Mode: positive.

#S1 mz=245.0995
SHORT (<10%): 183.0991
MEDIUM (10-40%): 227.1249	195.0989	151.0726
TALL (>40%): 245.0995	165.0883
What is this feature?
Ion C9H18NaO6+, likely [M+Na]+ of C9H18O6; structure open. Another ion of the same compound would help confirm this. tR 164 s.
Peak formulas, by exact mass: 151.0726: C7H12NaO2+ loss of C2H6O4 | 165.0883: C8H14NaO2+ loss of CH4O4 | 245.0995: C9H18NaO6+ (precursor)

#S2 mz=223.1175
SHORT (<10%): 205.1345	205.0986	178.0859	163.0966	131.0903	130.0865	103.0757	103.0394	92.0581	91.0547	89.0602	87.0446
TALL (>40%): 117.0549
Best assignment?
Ion C9H19O6+, likely [M+H]+ of C9H18O6; structure open. Likely class: Carboxylic acids and derivatives. tR 164 s.
Peak formulas, by exact mass: 87.0446: C4H7O2+ | 89.0602: C4H9O2+ | 91.0547: C7H7+ | 117.0549: C5H9O3+ | 163.0966: C7H15O4+ loss of C2H4O2
Possible structures for C9H18O6 [M+H]+ (probability): methyl 2-[2-[2-(2-hydroxyethoxy)ethoxy]ethoxy]acetate, COC(=O)COCCOCCOCCO: 0.22 | 2-[2-(2-hydroxyethoxy)ethoxy]ethyl 2-methoxyacetate, COCC(=O)OCCOCCOCCO: 0.12 | none of these: 0.66

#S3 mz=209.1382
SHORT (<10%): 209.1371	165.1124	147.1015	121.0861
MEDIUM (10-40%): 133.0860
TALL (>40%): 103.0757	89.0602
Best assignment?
Ion formula C9H21O5+; adduct and structure open. Likely class: Organooxygen compounds. tR 166 s.
Peak formulas, by exact mass: 89.0602: C4H9O2+ | 103.0757: C5H11O2+ | 147.1015: C7H15O3+ loss of C2H6O2 | 209.1371: C9H21O5+ (precursor)

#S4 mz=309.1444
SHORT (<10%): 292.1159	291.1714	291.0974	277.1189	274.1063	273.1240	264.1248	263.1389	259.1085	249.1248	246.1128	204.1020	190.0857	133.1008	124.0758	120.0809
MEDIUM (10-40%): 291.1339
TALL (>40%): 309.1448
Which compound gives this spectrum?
Ion formula C15H21N2O5+; adduct and structure open. tR 167 s.
Peak formulas, by exact mass: 120.0809: C8H10N+ | 124.0758: C7H10NO+ | 190.0857: C11H12NO2+ | 204.1020: C12H14NO2+ | 246.1128: C14H16NO3+ loss of CH5NO2 | 259.1085: C14H15N2O3+ loss of CH6O2 | 263.1389: C14H19N2O3+ loss of CH2O2 | 273.1240: C15H17N2O3+ loss of 2 H2O | 277.1189: C14H17N2O4+ loss of CH4O | 291.1339: C15H19N2O4+ loss of H2O | 309.1448: C15H21N2O5+ (precursor)

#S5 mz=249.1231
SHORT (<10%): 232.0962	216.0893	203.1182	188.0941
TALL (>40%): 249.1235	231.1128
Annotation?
Ion formula C13H17N2O3+; adduct and structure open. tR 168 s.
Peak formulas, by exact mass: 203.1182: C12H15N2O+ loss of CH2O2 | 231.1128: C13H15N2O2+ loss of H2O | 249.1235: C13H17N2O3+ (precursor)

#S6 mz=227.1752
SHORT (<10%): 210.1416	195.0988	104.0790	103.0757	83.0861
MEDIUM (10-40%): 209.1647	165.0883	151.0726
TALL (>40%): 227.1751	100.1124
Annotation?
Ion formula C12H23N2O2+; adduct and structure open. tR 169 s.
Peak formulas, by exact mass: 83.0861: C6H11+ | 100.1124: C6H14N+ | 209.1647: C12H21N2O+ loss of H2O | 227.1751: C12H23N2O2+ (precursor)

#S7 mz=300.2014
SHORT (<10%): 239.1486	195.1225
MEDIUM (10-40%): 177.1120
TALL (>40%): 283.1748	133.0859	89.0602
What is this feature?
C12H26O7, seen as [M+NH4]+; assigned to Hexaethylene glycol, OCCOCCOCCOCCOCCOCCO. Likely class: Organooxygen compounds. tR 171 s.
Peak formulas, by exact mass: 89.0602: C4H9O2+ | 195.1225: C8H19O5+ | 283.1748: C12H27O7+ loss of NH3
Possible structures for C12H26O7 [M+NH4]+ (probability): Hexaethylene glycol, OCCOCCOCCOCCOCCOCCO: 0.95 | none of these: 0.05

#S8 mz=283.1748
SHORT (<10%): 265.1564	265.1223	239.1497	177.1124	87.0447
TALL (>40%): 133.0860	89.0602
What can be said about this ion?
Neutral formula C12H26O7 ([M+H]+); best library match Hexaethylene glycol, SMILES O(CCOCCOCCO)CCOCCOCCO. (Organooxygen compounds) May be an in-source fragment of S7. tR 174 s.
Peak formulas, by exact mass: 87.0447: C4H7O2+ | 89.0602: C4H9O2+ | 177.1124: C8H17O4+ | 239.1497: C10H23O6+ loss of C2H4O

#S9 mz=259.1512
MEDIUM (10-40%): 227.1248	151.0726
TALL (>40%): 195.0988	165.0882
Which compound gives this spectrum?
Ion C9H19N6O3+, likely [M+H]+ of C9H18N6O3; structure open. tR 178 s.
Peak formulas, by exact mass: 165.0882: C6H9N6+ loss of C3H10O3 | 195.0988: C7H11N6O+ loss of C2H8O2 | 227.1248: C8H15N6O2+ loss of CH4O
Possible structures for C9H18N6O3 [M+H]+ (probability): COCNc1nc(NCOC)nc(NCOC)n1: 0.45 | COCNc1nc(N)nc(N(COC)COC)n1: 0.24 | none of these: 0.31

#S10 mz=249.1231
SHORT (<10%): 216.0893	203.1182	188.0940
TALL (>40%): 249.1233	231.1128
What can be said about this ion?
Ion C13H17N2O3+, likely [M+H]+ of C13H16N2O3; structure open. tR 181 s.
Peak formulas, by exact mass: 203.1182: C12H15N2O+ loss of CH2O2 | 231.1128: C13H15N2O2+ loss of H2O | 249.1233: C13H17N2O3+ (precursor)
Possible structures for C13H16N2O3 [M+H]+ (probability): Cc1c(N)c(O)c2c(C)c3n(c2c1O)CCC3O: 0.05 | Cc1c(CO)c2c(n1C)C(=O)C=C(N(C)C)C2=O: 0.05 | CC1=C(N2CC2)C(=O)C(CCO)=C(N2CC2)C1=O: 0.03 | none of these: 0.87

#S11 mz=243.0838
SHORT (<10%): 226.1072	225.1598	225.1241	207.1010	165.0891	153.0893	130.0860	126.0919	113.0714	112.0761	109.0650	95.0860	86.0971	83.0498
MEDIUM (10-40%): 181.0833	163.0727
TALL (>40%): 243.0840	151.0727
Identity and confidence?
Ion C9H16NaO6+, likely [M+Na]+ of C9H16O6; structure open. Another ion of the same compound would help confirm this. tR 182 s.
Peak formulas, by exact mass: 151.0727: C7H12NaO2+ loss of C2H4O4 | 163.0727: C8H12NaO2+ loss of CH4O4 | 165.0891: C8H14NaO2+ loss of CH2O4 | 181.0833: C8H14NaO3+ loss of CH2O3 | 243.0840: C9H16NaO6+ (precursor)

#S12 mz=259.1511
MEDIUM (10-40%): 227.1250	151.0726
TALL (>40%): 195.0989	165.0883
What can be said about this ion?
Ion C9H19N6O3+, likely [M+H]+ of C9H18N6O3; structure open. Likely class: Triazines. tR 184 s.
Peak formulas, by exact mass: 165.0883: C6H9N6+ loss of C3H10O3 | 195.0989: C7H11N6O+ loss of C2H8O2 | 227.1250: C8H15N6O2+ loss of CH4O
Possible structures for C9H18N6O3 [M+H]+ (probability): COCNc1nc(NCOC)nc(NCOC)n1: 0.45 | COCNc1nc(N)nc(N(COC)COC)n1: 0.24 | none of these: 0.31

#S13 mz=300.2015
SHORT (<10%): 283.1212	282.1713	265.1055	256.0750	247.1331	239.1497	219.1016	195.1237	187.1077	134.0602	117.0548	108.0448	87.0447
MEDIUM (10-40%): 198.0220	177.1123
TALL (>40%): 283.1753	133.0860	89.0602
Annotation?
C12H26O7, seen as [M+NH4]+; assigned to Hexaethylene glycol, OCCOCCOCCOCCOCCOCCO. Likely class: Organooxygen compounds. tR 184 s.
Peak formulas, by exact mass: 89.0602: C4H9O2+ | 283.1753: C12H27O7+ loss of NH3
Possible structures for C12H26O7 [M+NH4]+ (probability): Hexaethylene glycol, OCCOCCOCCOCCOCCOCCO: 0.92 | none of these: 0.08

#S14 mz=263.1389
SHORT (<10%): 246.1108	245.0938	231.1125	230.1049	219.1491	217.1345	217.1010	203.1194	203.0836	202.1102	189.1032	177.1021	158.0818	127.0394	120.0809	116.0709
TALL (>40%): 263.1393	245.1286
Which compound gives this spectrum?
Ion C14H19N2O3+, likely [M+H]+ of C14H18N2O3; structure open. tR 184 s.
Peak formulas, by exact mass: 116.0709: C5H10NO2+ | 120.0809: C8H10N+ | 158.0818: C7H12NO3+ | 189.1032: C11H13N2O+ loss of C3H6O2 | 217.1345: C13H17N2O+ loss of CH2O2 | 219.1491: C13H19N2O+ loss of CO2 | 231.1125: C13H15N2O2+ loss of CH4O | 245.1286: C14H17N2O2+ loss of H2O | 263.1393: C14H19N2O3+ (precursor)

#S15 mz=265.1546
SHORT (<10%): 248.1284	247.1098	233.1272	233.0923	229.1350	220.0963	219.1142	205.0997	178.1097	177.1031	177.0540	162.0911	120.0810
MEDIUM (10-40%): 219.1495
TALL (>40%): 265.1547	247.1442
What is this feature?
Ion formula C14H21N2O3+; adduct and structure open. tR 185 s.
Peak formulas, by exact mass: 219.1495: C13H19N2O+ loss of CH2O2 | 247.1442: C14H19N2O2+ loss of H2O | 265.1547: C14H21N2O3+ (precursor)

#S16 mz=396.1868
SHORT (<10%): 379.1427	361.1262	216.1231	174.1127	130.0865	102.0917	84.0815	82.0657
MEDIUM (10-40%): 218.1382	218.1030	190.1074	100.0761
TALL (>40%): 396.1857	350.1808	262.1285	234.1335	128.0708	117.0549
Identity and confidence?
Ion C16H30NO10+, likely [M+H]+ of C16H29NO10; structure open. Likely class: Carboxylic acids and derivatives. tR 186 s.
Peak formulas, by exact mass: 100.0761: C5H10NO+ | 102.0917: C5H12NO+ | 117.0549: C5H9O3+ | 128.0708: C6H10NO2+ | 174.1127: C8H16NO3+ | 190.1074: C8H16NO4+ | 216.1231: C10H18NO4+ | 218.1030: C9H16NO5+ | 218.1382: C10H20NO4+ | 234.1335: C10H20NO5+ | 262.1285: C11H20NO6+ | 350.1808: C15H28NO8+ loss of CH2O2 | 396.1857: C16H30NO10+ (precursor)

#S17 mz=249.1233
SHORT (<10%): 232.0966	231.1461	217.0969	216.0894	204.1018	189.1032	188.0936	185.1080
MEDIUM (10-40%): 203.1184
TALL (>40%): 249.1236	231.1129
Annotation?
Ion C13H17N2O3+, likely [M+H]+ of C13H16N2O3; structure open. tR 186 s.
Peak formulas, by exact mass: 203.1184: C12H15N2O+ loss of CH2O2 | 217.0969: C12H13N2O2+ loss of CH4O | 231.1129: C13H15N2O2+ loss of H2O | 249.1236: C13H17N2O3+ (precursor)
Possible structures for C13H16N2O3 [M+H]+ (probability): CC1=C(N2CC2)C(=O)C(CCO)=C(N2CC2)C1=O: 0.07 | Cc1c(CO)c2c(n1C)C(=O)C=C(N(C)C)C2=O: 0.07 | none of these: 0.86

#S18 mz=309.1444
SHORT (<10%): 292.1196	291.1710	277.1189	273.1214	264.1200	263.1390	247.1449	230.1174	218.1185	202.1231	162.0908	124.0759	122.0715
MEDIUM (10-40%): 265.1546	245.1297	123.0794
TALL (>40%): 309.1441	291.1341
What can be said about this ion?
Ion formula C15H21N2O5+; adduct and structure open. tR 187 s.
Peak formulas, by exact mass: 124.0759: C7H10NO+ | 162.0908: C10H12NO+ | 202.1231: C13H16NO+ | 218.1185: C13H16NO2+ loss of C2H5NO3 | 230.1174: C14H16NO2+ loss of CH5NO3 | 247.1449: C14H19N2O2+ loss of CH2O3 | 263.1390: C14H19N2O3+ loss of CH2O2 | 265.1546: C14H21N2O3+ loss of CO2 | 277.1189: C14H17N2O4+ loss of CH4O | 291.1341: C15H19N2O4+ loss of H2O | 309.1441: C15H21N2O5+ (precursor)

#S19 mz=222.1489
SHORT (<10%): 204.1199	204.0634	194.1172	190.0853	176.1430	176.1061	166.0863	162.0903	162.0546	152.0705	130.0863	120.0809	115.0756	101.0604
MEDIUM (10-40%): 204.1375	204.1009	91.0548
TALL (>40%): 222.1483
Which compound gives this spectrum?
Ion formula C13H20NO2+; adduct and structure open. tR 188 s.
Peak formulas, by exact mass: 91.0548: C7H7+ | 101.0604: C5H9O2+ | 115.0756: C6H11O2+ | 120.0809: C8H10N+ | 130.0863: C6H12NO2+ loss of C7H8 | 152.0705: C8H10NO2+ loss of C5H10 | 166.0863: C9H12NO2+ loss of C4H8 | 176.1430: C12H18N+ loss of CH2O2 | 194.1172: C11H16NO2+ loss of C2H4 | 204.1375: C13H18NO+ loss of H2O | 222.1483: C13H20NO2+ (precursor)

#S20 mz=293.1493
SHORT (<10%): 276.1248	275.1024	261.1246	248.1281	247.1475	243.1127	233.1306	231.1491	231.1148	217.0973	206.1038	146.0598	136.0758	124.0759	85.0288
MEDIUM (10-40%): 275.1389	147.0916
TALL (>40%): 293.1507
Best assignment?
Ion formula C15H21N2O4+; adduct and structure open. tR 188 s.
Peak formulas, by exact mass: 85.0288: C4H5O2+ | 124.0759: C7H10NO+ | 136.0758: C8H10NO+ | 146.0598: C9H8NO+ | 147.0916: C9H11N2+ | 217.0973: C12H13N2O2+ loss of C3H8O2 | 231.1491: C14H19N2O+ loss of CH2O3 | 243.1127: C14H15N2O2+ loss of CH6O2 | 248.1281: C14H18NO3+ loss of CH3NO | 261.1246: C14H17N2O3+ loss of CH4O | 275.1389: C15H19N2O3+ loss of H2O | 293.1507: C15H21N2O4+ (precursor)

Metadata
Source given for the study: environmental samples
Acquired on: Q Exactive
Preparation in this study: Seawater solid-phase extraction on PPL cartridges, analysed by untargeted LC-MS/MS on a Q Exactive.
Run details: extract: PPL solid-phase extraction; material: coastal sea water DOM
Project: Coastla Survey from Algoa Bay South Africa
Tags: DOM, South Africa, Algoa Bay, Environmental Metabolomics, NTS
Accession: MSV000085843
